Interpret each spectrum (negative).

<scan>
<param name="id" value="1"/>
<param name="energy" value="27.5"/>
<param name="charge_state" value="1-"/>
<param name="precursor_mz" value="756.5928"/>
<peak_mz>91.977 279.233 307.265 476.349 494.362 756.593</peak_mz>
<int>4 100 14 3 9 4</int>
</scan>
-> Likely formula C43H84NO7P ([M-H]-, ion C43H83NO7P-). Likely class: Glycerophospholipids. (p = 0.99). Retention time: 15.4 min.
Annotated peaks: 279.233 = C18H31O2-; 307.265 = C20H35O2-; 494.362 = C25H53NO6P-; 756.593 = precursor

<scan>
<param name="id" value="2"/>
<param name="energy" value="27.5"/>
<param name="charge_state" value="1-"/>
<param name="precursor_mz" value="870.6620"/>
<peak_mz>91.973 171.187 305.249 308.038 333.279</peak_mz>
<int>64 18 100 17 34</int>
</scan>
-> Unassigned. Retention time: 15.6 min.

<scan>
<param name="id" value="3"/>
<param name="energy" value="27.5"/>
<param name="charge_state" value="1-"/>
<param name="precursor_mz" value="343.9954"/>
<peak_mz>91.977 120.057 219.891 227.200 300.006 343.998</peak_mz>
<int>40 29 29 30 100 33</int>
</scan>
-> Not annotated. Retention time: 15.6 min.

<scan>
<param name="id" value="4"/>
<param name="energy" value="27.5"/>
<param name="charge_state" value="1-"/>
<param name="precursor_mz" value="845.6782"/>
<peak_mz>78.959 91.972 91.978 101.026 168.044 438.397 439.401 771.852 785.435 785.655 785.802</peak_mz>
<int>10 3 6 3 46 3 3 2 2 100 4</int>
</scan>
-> Fragments are those of a sphingomyelin. Mass fits SM 41:1;O2, C46H93N2O6P, as [M+HCOO]-. Only the total of carbons and double bonds is known. Retention time: 15.7 min.
Annotated peaks: 78.959 = O3P-; 168.044 = C4H11NO4P-; 785.655 = C45H90N2O6P- (C2H4O2 lost)

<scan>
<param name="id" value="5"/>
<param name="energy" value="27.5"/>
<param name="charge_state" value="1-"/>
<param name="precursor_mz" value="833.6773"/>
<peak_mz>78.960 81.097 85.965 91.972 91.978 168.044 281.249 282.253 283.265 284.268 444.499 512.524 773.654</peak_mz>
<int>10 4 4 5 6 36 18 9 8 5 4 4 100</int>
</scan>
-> Level 3: SM 40:0;O2 | C45H93N2O6P | [M+HCOO]-. Retention time: 15.7 min.
Annotated peaks: 78.960 = O3P-; 168.044 = C4H11NO4P-; 281.249 = C18H33O2-; 283.265 = C18H35O2-; 773.654 = C44H90N2O6P- (C2H4O2 lost)

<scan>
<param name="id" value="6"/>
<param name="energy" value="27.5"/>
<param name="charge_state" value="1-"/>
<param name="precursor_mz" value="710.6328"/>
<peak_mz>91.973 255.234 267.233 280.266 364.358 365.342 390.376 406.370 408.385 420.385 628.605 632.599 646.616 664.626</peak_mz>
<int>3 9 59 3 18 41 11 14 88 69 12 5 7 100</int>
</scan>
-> Composition C43H84NO6-; not identified further. Likely class: Sphingolipids. (p = 1.00). Retention time: 15.7 min.
Annotated peaks: 255.234 = C16H31O2-; 267.233 = C17H31O2-; 364.358 = C24H46NO-; 365.342 = C24H45O2-; 390.376 = C26H48NO-; 406.370 = C26H48NO2-; 408.385 = C26H50NO2-; 420.385 = C27H50NO2-; 628.605 = C42H78NO2- (CH6O4 lost); 632.599 = C41H78NO3- (C2H6O3 lost); 646.616 = C42H80NO3- (CH2O2 + H2O lost); 664.626 = C42H82NO4- (CH2O2 lost)

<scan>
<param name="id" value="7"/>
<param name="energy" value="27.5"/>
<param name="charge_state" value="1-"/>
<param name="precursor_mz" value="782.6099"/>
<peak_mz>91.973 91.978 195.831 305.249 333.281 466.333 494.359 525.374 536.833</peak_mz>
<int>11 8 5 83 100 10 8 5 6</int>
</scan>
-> Likely formula C45H86NO7P ([M-H]-, ion C45H85NO7P-). Likely class: Glycerophospholipids. (p = 0.99). Retention time: 15.8 min.
Annotated peaks: 305.249 = C20H33O2-; 333.281 = C22H37O2-; 466.333 = C23H49NO6P-; 494.359 = C25H53NO6P-; 525.374 = C30H54O5P-

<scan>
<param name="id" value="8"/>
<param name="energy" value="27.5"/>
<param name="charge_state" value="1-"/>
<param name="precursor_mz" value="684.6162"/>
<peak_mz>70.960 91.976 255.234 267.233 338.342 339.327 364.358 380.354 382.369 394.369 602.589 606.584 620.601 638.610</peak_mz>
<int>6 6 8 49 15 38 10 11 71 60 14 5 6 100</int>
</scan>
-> Composition C41H82NO6-; not identified further. Likely class: Sphingolipids. (p = 1.00). Retention time: 15.9 min.
Annotated peaks: 255.234 = C16H31O2-; 267.233 = C17H31O2-; 338.342 = C22H44NO-; 339.327 = C22H43O2-; 364.358 = C24H46NO-; 380.354 = C24H46NO2-; 382.369 = C24H48NO2-; 394.369 = C25H48NO2-; 602.589 = C40H76NO2- (CH6O4 lost); 606.584 = C39H76NO3- (C2H6O3 lost); 620.601 = C40H78NO3- (CH2O2 + H2O lost); 638.610 = C40H80NO4- (CH2O2 lost)

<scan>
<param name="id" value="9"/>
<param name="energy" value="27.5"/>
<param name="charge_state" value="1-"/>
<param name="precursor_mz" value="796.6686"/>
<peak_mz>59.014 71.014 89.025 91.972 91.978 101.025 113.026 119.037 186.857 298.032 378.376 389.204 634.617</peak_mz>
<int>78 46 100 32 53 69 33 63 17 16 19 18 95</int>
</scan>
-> Likely formula C47H91NO8 ([M-H]-, ion C47H90NO8-). (p = 0.96). Retention time: 16.0 min.
Annotated peaks: 59.014 = C2H3O2-; 71.014 = C3H3O2-; 89.025 = C3H5O3-; 101.025 = C4H5O3-; 113.026 = C5H5O3-; 119.037 = C4H7O4-; 378.376 = C25H48NO-; 634.617 = C41H80NO3-

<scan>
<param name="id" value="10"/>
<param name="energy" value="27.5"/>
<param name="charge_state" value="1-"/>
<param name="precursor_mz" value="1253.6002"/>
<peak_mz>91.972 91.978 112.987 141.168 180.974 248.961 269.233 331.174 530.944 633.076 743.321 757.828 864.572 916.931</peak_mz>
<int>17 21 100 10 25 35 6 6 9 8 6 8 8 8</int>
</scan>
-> Unassigned. Retention time: 16.0 min.

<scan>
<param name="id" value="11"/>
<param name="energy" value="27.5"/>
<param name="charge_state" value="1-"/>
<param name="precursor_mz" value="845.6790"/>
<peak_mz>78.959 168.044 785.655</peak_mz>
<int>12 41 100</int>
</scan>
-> SM 41:1;O2, C46H93N2O6P, [M+HCOO]-; sphingomyelin by its class-specific fragments. Sum composition; the individual chains are not resolved. Retention time: 16.1 min.
Annotated peaks: 78.959 = O3P-; 168.044 = C4H11NO4P-; 785.655 = C45H90N2O6P- (C2H4O2 lost)

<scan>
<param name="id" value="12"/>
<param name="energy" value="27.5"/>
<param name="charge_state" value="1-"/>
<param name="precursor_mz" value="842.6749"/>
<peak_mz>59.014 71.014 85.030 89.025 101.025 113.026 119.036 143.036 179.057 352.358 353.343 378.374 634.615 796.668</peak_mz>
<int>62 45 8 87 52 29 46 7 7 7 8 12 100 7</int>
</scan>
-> Composition C48H92NO10-; not identified further. (p = 1.00). Retention time: 16.3 min.
Annotated peaks: 59.014 = C2H3O2-; 71.014 = C3H3O2-; 85.030 = C4H5O2-; 89.025 = C3H5O3-; 101.025 = C4H5O3-; 113.026 = C5H5O3-; 119.036 = C4H7O4-; 143.036 = C6H7O4-; 179.057 = C6H11O6-; 352.358 = C23H46NO-; 353.343 = C23H45O2-; 378.374 = C25H48NO-; 634.615 = C41H80NO3-; 796.668 = C47H90NO8- (CH2O2 lost)

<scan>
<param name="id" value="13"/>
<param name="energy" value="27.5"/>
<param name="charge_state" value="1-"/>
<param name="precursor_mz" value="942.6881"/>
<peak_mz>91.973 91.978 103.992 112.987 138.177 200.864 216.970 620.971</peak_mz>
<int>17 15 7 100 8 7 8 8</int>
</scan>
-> No confident match or formula. Retention time: 16.3 min.

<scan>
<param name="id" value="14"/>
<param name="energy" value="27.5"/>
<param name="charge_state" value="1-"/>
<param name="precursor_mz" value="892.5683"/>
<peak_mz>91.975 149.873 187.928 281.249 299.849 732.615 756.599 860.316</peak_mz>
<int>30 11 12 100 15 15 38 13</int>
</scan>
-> Not annotated. Retention time: 16.3 min.

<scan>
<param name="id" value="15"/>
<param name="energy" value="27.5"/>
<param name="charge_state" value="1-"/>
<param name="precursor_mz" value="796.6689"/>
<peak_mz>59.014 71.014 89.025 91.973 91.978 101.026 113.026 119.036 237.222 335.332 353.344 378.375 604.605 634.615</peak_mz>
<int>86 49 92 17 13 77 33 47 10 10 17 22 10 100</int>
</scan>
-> Likely formula C47H91NO8 ([M-H]-, ion C47H90NO8-). (p = 0.96). Retention time: 16.4 min.
Annotated peaks: 59.014 = C2H3O2-; 71.014 = C3H3O2-; 89.025 = C3H5O3-; 101.026 = C4H5O3-; 113.026 = C5H5O3-; 119.036 = C4H7O4-; 237.222 = C16H29O-; 335.332 = C23H43O-; 353.344 = C23H45O2-; 378.375 = C25H48NO-; 604.605 = C40H78NO2-; 634.615 = C41H80NO3-

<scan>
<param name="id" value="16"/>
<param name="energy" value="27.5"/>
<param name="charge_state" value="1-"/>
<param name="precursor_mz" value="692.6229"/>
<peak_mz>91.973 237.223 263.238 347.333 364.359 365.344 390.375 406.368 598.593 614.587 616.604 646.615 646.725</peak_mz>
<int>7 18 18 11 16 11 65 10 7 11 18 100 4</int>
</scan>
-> Composition C43H82NO5-; not identified further. Likely class: Sphingolipids. (p = 1.00). Retention time: 16.5 min.
Annotated peaks: 237.223 = C16H29O-; 263.238 = C18H31O-; 347.333 = C24H43O-; 364.359 = C24H46NO-; 365.344 = C24H45O2-; 390.375 = C26H48NO-; 406.368 = C26H48NO2-; 598.593 = C41H76NO- (C2H6O4 lost); 616.604 = C41H78NO2- (C2H4O3 lost); 646.615 = C42H80NO3- (CH2O2 lost)

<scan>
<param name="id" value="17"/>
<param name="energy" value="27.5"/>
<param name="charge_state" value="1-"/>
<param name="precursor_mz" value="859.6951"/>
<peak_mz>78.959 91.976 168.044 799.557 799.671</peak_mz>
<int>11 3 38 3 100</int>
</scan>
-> sphingomyelin; SM 42:1;O2; C47H95N2O6P; [M+HCOO]-. Retention time: 16.5 min.
Annotated peaks: 78.959 = O3P-; 168.044 = C4H11NO4P-; 799.671 = C46H92N2O6P- (C2H4O2 lost)

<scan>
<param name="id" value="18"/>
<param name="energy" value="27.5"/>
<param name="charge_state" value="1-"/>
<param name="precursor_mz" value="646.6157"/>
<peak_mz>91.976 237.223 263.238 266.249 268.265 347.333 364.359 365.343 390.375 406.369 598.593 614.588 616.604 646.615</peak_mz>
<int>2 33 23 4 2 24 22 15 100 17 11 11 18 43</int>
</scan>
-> Composition C42H80NO3-; not identified further. Likely class: Sphingolipids. (p = 1.00). Retention time: 16.5 min.
Annotated peaks: 237.223 = C16H29O-; 263.238 = C18H31O-; 347.333 = C24H43O-; 364.359 = C24H46NO-; 365.343 = C24H45O2-; 390.375 = C26H48NO-; 406.369 = C26H48NO2-; 598.593 = C41H76NO- (CH4O2 lost); 614.588 = C41H76NO2- (CH4O lost); 616.604 = C41H78NO2- (CH2O lost); 646.615 = precursor

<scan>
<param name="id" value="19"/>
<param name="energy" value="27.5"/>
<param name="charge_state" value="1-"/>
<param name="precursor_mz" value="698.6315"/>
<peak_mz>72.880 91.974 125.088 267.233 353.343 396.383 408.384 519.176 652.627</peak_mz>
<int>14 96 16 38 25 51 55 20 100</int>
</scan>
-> Composition C42H84NO6-; not identified further. Likely class: Sphingolipids. (p = 1.00). Retention time: 16.5 min.
Annotated peaks: 267.233 = C17H31O2-; 353.343 = C23H45O2-; 396.383 = C25H50NO2-; 408.384 = C26H50NO2-; 652.627 = C41H82NO4- (CH2O2 lost)

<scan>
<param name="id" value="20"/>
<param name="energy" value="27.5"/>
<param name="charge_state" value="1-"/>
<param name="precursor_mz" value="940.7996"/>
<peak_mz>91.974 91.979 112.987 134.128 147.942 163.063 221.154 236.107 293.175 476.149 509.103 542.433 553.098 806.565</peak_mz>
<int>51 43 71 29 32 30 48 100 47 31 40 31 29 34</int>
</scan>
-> No confident match or formula. Retention time: 16.6 min.

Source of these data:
Source: Mus musculus
MS platform: Thermo Q Exactive Orbitrap
Run details: medium: linoleic acid-enriched diet; treatment: vehicle; material: blood plasma; sample source: Plasma; diet: LA
Dataset: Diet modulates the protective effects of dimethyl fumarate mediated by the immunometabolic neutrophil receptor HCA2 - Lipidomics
